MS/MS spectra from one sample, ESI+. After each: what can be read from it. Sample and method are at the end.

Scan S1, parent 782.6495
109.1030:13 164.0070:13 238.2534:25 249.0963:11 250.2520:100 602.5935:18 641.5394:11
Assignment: C46H88NO8+; most likely C46H87NO8 as [M+H]+. No structure assigned. Confidence 0.94. It comes off at 1014 s. CE 30.
Peak formulas, by exact mass: 238.2534 C16H32N+; 249.0963 C10H17O7+; 250.2520 C17H32N+

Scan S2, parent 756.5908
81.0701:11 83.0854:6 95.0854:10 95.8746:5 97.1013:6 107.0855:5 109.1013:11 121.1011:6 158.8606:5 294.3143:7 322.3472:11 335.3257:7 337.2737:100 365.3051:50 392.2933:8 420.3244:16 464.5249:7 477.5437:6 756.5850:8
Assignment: Composition C43H83NO7P+; not identified further. Likely class: Glycerophospholipids. Confidence 0.97. It comes off at 1016 s. CE 30.
Peak formulas, by exact mass: 81.0701 C6H9+; 83.0854 C6H11+; 95.0854 C7H11+; 97.1013 C7H13+; 107.0855 C8H11+; 109.1013 C8H13+; 121.1011 C9H13+; 294.3143 C20H40N+; 337.2737 C21H37O3+; 365.3051 C23H41O3+; 392.2933 C27H38NO+; 756.5850 C43H83NO7P+ (precursor)

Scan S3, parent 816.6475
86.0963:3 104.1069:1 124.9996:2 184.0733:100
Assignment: C46H91NO8P+; most likely C46H90NO8P as [M+H]+. No structure assigned. Likely class: Glycerophospholipids. Confidence 0.99. It comes off at 1015 s. CE 30.
Peak formulas, by exact mass: 184.0733 C5H15NO4P+

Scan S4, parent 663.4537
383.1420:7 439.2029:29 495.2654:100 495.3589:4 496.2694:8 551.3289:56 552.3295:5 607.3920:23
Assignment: [M+H]+ of Tris(2,4-di-tert-butylphenyl)phosphate (C42H63O4P); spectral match. CC(C)(C)c1ccc(OP(=O)(Oc2ccc(C(C)(C)C)cc2C(C)(C)C)Oc2ccc(C(C)(C)C)cc2C(C)(C)C)c(C(C)(C)C)c1. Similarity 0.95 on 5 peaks. It comes off at 1010 s. CE 30.
Peak formulas, by exact mass: 439.2029 C26H32O4P+; 495.2654 C30H40O4P+; 551.3289 C34H48O4P+

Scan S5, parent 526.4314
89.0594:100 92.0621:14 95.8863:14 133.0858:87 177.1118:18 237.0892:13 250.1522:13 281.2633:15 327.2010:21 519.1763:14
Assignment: C27H60NO8+; most likely C27H56O8 as [M+NH4]+. No structure assigned. Likely class: Organooxygen compounds. Confidence 0.95. It comes off at 1007 s. CE 30.
Peak formulas, by exact mass: 92.0621 C7H8+•; 327.2010 C14H31O8+
Chance of each structure for C27H56O8 [M+NH4]+: CCCCCCCCCCCCCOCCOCCOCCOCCOCCOCCOCCO: 19%; CCCCCCCCCCCC(C)OCCOCCOCCOCCOCCOCCOCCO (in silico): 10%; not listed: 71%

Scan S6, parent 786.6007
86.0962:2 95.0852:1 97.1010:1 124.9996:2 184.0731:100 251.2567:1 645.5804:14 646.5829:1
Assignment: Composition C44H85NO8P+; not identified further. Likely class: Glycerophospholipids. Confidence 1.00. It comes off at 1007 s. CE 30.
Peak formulas, by exact mass: 184.0731 C5H15NO4P+; 645.5804 C42H77O4+

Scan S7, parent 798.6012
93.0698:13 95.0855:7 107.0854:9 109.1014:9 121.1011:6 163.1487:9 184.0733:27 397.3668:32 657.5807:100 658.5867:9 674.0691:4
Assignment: Composition C45H85NO8P+; not identified further. Likely class: Glycerophospholipids. Confidence 1.00. It comes off at 1012 s. CE 30.
Peak formulas, by exact mass: 93.0698 C7H9+; 95.0855 C7H11+; 107.0854 C8H11+; 109.1014 C8H13+; 121.1011 C9H13+; 163.1487 C12H19+; 184.0733 C5H15NO4P+; 397.3668 C25H49O3+; 657.5807 C43H77O4+

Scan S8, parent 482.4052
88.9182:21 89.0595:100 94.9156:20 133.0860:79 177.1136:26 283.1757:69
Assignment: Composition C25H56NO7+; not identified further. Likely class: Organooxygen compounds. Confidence 0.98. It comes off at 1015 s. CE 30.

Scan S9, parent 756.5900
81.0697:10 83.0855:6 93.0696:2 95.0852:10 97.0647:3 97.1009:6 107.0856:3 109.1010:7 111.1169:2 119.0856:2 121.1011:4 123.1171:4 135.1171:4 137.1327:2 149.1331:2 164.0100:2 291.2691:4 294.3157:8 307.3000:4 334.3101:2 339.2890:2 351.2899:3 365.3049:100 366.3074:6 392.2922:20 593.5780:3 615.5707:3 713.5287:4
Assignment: Composition C43H83NO7P+; not identified further. Likely class: Glycerophospholipids. Confidence 1.00. It comes off at 1010 s. CE 30.
Peak formulas, by exact mass: 81.0697 C6H9+; 83.0855 C6H11+; 95.0852 C7H11+; 97.1009 C7H13+; 109.1010 C8H13+; 294.3157 C20H40N+; 365.3049 C23H41O3+; 392.2922 C20H43NO4P+

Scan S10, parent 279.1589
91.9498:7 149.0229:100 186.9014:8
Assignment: Composition C16H23O4+; not identified further. Likely class: Benzene and substituted derivatives. Confidence 0.94. It comes off at 1012 s. CE 30.
Peak formulas, by exact mass: 149.0229 C8H5O3+
Chance of each structure for C16H22O4 [M+H]+: Dibutyl phthalate, CCCCOC(=O)c1ccccc1C(=O)OCCCC: 26%; Diisobutyl phthalate, CC(C)COC(=O)c1ccccc1C(=O)OCC(C)C: 5%; Octyl hydrogen phthalate, CCCCCCCCOC(=O)c1ccccc1C(=O)O: 4%; MEHP, CCCCC(CC)COC(=O)c1ccccc1C(=O)O: 3%; not listed: 62%

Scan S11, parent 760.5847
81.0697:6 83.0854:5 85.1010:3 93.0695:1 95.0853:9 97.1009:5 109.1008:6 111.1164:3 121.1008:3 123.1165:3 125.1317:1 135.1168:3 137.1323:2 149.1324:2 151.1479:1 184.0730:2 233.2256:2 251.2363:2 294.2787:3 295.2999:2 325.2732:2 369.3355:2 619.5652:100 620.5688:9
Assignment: Fragments are those of a phosphatidylethanolamine. Mass fits PE 37:1, C42H82NO8P, as [M+H]+. It comes off at 1010 s. CE 30.
Peak formulas, by exact mass: 81.0697 C6H9+; 83.0854 C6H11+; 95.0853 C7H11+; 97.1009 C7H13+; 109.1008 C8H13+; 619.5652 C40H75O4+

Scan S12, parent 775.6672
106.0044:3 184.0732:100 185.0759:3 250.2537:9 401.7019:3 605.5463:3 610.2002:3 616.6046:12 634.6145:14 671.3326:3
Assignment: Level 3: SM 39:0;O2 | C44H91N2O6P | [M+H]+. It comes off at 1010 s. CE 30.
Peak formulas, by exact mass: 184.0732 C5H15NO4P+

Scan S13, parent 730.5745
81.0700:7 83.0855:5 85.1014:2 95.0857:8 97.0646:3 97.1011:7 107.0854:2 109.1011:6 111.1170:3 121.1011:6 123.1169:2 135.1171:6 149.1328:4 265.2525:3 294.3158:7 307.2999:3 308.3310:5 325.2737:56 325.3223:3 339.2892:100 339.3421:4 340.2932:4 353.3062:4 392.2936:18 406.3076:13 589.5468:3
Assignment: Composition C41H81NO7P+; not identified further. Likely class: Glycerophospholipids. Confidence 1.00. It comes off at 1013 s. CE 30.
Peak formulas, by exact mass: 81.0700 C6H9+; 83.0855 C6H11+; 95.0857 C7H11+; 97.1011 C7H13+; 109.1011 C8H13+; 121.1011 C9H13+; 135.1171 C10H15+; 294.3158 C20H40N+; 308.3310 C21H42N+; 325.2737 C20H37O3+; 339.2892 C21H39O3+; 392.2936 C27H38NO+; 406.3076 C21H45NO4P+

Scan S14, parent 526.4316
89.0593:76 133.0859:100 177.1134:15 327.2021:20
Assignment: C27H60NO8+; most likely C27H56O8 as [M+NH4]+. No structure assigned. Likely class: Organooxygen compounds. Confidence 0.99. It comes off at 1013 s. CE 30.
Chance of each structure for C27H56O8 [M+NH4]+: CCCCCCCCCCCCCOCCOCCOCCOCCOCCOCCOCCO: 19%; CCCCCCCCCCCC(C)OCCOCCOCCOCCOCCOCCOCCO (in silico): 10%; not listed: 71%

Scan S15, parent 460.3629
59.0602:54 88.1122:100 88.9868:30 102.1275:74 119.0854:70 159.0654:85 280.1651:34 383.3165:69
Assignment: Composition C25H50NO6+; not identified further. Confidence 0.96. It comes off at 1013 s. CE 30.
Peak formulas, by exact mass: 88.9868 C2HO4+; 119.0854 C9H11+; 159.0654 C7H11O4+

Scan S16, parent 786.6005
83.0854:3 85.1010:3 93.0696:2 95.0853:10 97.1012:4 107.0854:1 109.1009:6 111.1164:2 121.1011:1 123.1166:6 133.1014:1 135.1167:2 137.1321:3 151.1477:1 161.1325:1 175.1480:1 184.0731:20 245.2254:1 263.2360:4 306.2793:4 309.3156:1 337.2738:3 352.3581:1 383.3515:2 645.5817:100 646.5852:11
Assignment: Composition C44H85NO8P+; not identified further. Confidence 1.00. It comes off at 1013 s. CE 30.
Peak formulas, by exact mass: 95.0853 C7H11+; 97.1012 C7H13+; 109.1009 C8H13+; 123.1166 C9H15+; 184.0731 C5H15NO4P+; 306.2793 C20H36NO+; 645.5817 C42H77O4+

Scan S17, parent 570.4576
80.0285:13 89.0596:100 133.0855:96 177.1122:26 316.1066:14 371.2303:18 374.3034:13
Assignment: C29H64NO9+; most likely C29H60O9 as [M+NH4]+. No structure assigned. Likely class: Organooxygen compounds. Confidence 0.94. It comes off at 1016 s. CE 30.
Peak formulas, by exact mass: 89.0596 C4H9O2+; 133.0855 C6H13O3+; 177.1122 C8H17O4+
Chance of each structure for C29H60O9 [M+NH4]+: CCCCCCCCCCCC(C)OCCOCCOCCOCCOCCOCCOCCOCCO: 26%; CCCCCCCCCCCCCOCCOCCOCCOCCOCCOCCOCCOCCO: 14%; CCCCCCCCCCC(CC)OCCOCCOCCOCCOCCOCCOCCOCCO (in silico): 4%; CCCCCCC(CCCCCC)OCCOCCOCCOCCOCCOCCOCCOCCO (in silico): 3%; not listed: 53%

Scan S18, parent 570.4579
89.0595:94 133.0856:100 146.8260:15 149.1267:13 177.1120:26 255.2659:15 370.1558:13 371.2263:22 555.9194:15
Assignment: C29H64NO9+; most likely C29H60O9 as [M+NH4]+. No structure assigned. Likely class: Organooxygen compounds. Confidence 0.93. It comes off at 1010 s. CE 30.
Peak formulas, by exact mass: 89.0595 C4H9O2+; 133.0856 C6H13O3+; 177.1120 C8H17O4+; 371.2263 C16H35O9+
Chance of each structure for C29H60O9 [M+NH4]+: CCCCCCCCCCCC(C)OCCOCCOCCOCCOCCOCCOCCOCCO: 26%; CCCCCCCCCCCCCOCCOCCOCCOCCOCCOCCOCCOCCO: 14%; CCCCCCCCCCC(CC)OCCOCCOCCOCCOCCOCCOCCOCCO (in silico): 4%; CCCCCCC(CCCCCC)OCCOCCOCCOCCOCCOCCOCCOCCO (in silico): 3%; not listed: 53%

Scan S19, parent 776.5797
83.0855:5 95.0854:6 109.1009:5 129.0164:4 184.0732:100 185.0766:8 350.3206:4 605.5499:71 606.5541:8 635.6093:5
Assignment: Lipid PS O-36:1 (C42H82NO9P, [M+H]+); chains and positions are not fixed. Confidence 0.95. It comes off at 1007 s. CE 30.
Peak formulas, by exact mass: 83.0855 C6H11+; 95.0854 C7H11+; 109.1009 C8H13+; 184.0732 C5H15NO4P+; 605.5499 C39H73O4+

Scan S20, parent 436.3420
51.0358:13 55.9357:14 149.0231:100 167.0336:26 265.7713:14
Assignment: Composition C26H46NO4+; not identified further. Likely class: Benzene and substituted derivatives. Confidence 0.94. It comes off at 1008 s. CE 30.
Peak formulas, by exact mass: 149.0231 C8H5O3+; 167.0336 C8H7O4+
Chance of each structure for C26H42O4 [M+NH4]+: Dinonyl phthalate, CCCCCCCCCOC(=O)c1ccccc1C(=O)OCCCCCCCCC: 18%; Octyl decyl phthalate, CCCCCCCCCCOC(=O)c1ccccc1C(=O)OCCCCCCCC: 5%; 2-octadecoxycarbonylbenzoic acid, CCCCCCCCCCCCCCCCCCOC(=O)c1ccccc1C(=O)O: 4%; 2-(16-methylheptadecan-7-yloxycarbonyl)benzoic acid, CCCCCCC(CCCCCCCCC(C)C)OC(=O)c1ccccc1C(=O)O: 3%; not listed: 70%

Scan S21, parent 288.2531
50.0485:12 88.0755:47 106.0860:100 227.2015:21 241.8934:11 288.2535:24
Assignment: [M+H]+ of C16H33NO3: Lauryl diethanolamide, CCCCCCCCCCCC(=O)N(CCO)CCO, or an isomer much like it. Likely class: Fatty Acyls. Confidence 0.98. It comes off at 1012 s. CE 30.
Peak formulas, by exact mass: 88.0755 C4H10NO+; 106.0860 C4H12NO2+; 288.2535 C16H34NO3+ (precursor)
Chance of each structure for C16H33NO3 [M+H]+: Lauryl diethanolamide, CCCCCCCCCCCC(=O)N(CCO)CCO: 16%; not listed: 84%

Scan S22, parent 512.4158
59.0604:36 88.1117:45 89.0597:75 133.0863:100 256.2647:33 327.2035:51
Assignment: Composition C26H58NO8+; not identified further. Confidence 0.99. It comes off at 1015 s. CE 30.
Peak formulas, by exact mass: 89.0597 C4H9O2+; 133.0863 C6H13O3+

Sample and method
Organism or sample type: Caenorhabditis elegans
Mass spectrometer: Thermo Orbitrap ID-X Tribrid
Material: whole worms (day 1 adults)
Method: positive mode lipidomics, C18
Genotype: wild type
Time: day 1 adult
Medium: NGM plates with OP50, 51 mM NaCl
Sample: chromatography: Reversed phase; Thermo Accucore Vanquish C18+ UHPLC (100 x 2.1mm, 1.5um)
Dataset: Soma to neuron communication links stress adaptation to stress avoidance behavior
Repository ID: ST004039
